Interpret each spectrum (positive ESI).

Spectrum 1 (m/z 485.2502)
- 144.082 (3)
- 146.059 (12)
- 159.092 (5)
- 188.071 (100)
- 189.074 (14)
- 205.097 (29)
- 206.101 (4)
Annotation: Unassigned. Retention 0.9 min.

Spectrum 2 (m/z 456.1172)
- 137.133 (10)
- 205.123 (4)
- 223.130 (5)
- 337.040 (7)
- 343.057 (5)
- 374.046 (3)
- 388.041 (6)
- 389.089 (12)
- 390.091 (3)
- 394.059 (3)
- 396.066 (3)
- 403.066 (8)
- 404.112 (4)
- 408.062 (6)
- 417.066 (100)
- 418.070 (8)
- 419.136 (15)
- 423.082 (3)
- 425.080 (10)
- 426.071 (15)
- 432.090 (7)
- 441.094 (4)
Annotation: Unknown. Retention 6.0 min.

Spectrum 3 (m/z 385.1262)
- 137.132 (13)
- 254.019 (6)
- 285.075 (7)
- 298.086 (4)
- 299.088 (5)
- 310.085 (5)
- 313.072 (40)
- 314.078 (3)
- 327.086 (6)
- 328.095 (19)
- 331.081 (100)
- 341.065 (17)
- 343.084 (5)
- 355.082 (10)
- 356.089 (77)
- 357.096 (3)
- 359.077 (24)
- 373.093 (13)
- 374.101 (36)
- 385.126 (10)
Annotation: No annotation. Retention 5.8 min.

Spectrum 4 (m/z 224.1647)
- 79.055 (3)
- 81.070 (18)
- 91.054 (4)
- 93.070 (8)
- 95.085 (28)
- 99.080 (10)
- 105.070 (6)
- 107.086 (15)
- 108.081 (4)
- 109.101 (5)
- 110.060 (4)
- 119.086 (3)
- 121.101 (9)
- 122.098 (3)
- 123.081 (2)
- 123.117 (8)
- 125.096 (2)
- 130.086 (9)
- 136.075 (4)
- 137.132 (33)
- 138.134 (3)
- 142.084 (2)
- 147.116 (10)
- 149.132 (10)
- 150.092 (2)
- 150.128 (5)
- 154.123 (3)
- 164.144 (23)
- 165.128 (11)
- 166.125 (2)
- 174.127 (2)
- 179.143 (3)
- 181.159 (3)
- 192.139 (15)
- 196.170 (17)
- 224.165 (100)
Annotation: The ion is C13H22NO2+. (p = 0.99). Retention 6.7 min.
Peaks: 224.165 precursor; 196.170 C12H22NO+ (CO lost); 192.139 C12H18NO+ (CH4O lost); 181.159 C12H21O+ (HNCO lost); 179.143 C12H19O+ (CH3NO lost); 174.127 C12H16N+ (CH6O2 lost); 165.128 C11H17O+ (C2H5NO lost); 164.144 C11H18N+ (C2H4O2 lost); 154.123 C9H16NO+ (C4H6O lost); 150.128 C10H16N+ (C3H6O2 lost); 150.092 C9H12NO+ (C4H10O lost); 149.132 C11H17+ (C2H5NO2 lost); 147.116 C11H15+ (C2H7NO2 lost); 137.132 C10H17+ (C3H5NO2 lost); 136.075 C8H10NO+ (C5H12O lost); 130.086 C6H12NO2+ (C7H10 lost); 125.096 C8H13O+ (C5H9NO lost); 123.117 C9H15+ (C4H7NO2 lost); 123.081 C8H11O+ (C5H11NO lost); 121.101 C9H13+ (C4H9NO2 lost); 119.086 C9H11+ (C4H11NO2 lost); 110.060 C6H8NO+ (C7H14O lost); 109.101 C8H13+ (C5H9NO2 lost); 108.081 C7H10N+ (C6H12O2 lost); 107.086 C8H11+ (C5H11NO2 lost); 105.070 C8H9+ (C5H13NO2 lost); 99.080 C6H11O+ (C7H11NO lost); 95.085 C7H11+ (C6H11NO2 lost); 93.070 C7H9+ (C6H13NO2 lost); 91.054 C7H7+ (C6H15NO2 lost); 81.070 C6H9+ (C7H13NO2 lost); 79.055 C6H7+ (C7H15NO2 lost)

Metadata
Source given for the study: food metagenome
Instrument: maXis
Preparation in this study: Standard ethanol extraction; C18 reversed-phase UHPLC; Bruker maXis Impact QTOF, positive polarity data-dependent LC-MS/MS.
Method: dilution 1x
Extract: ethanol
Dataset: GFOP - Food - Plate16 fruit/veg
MassIVE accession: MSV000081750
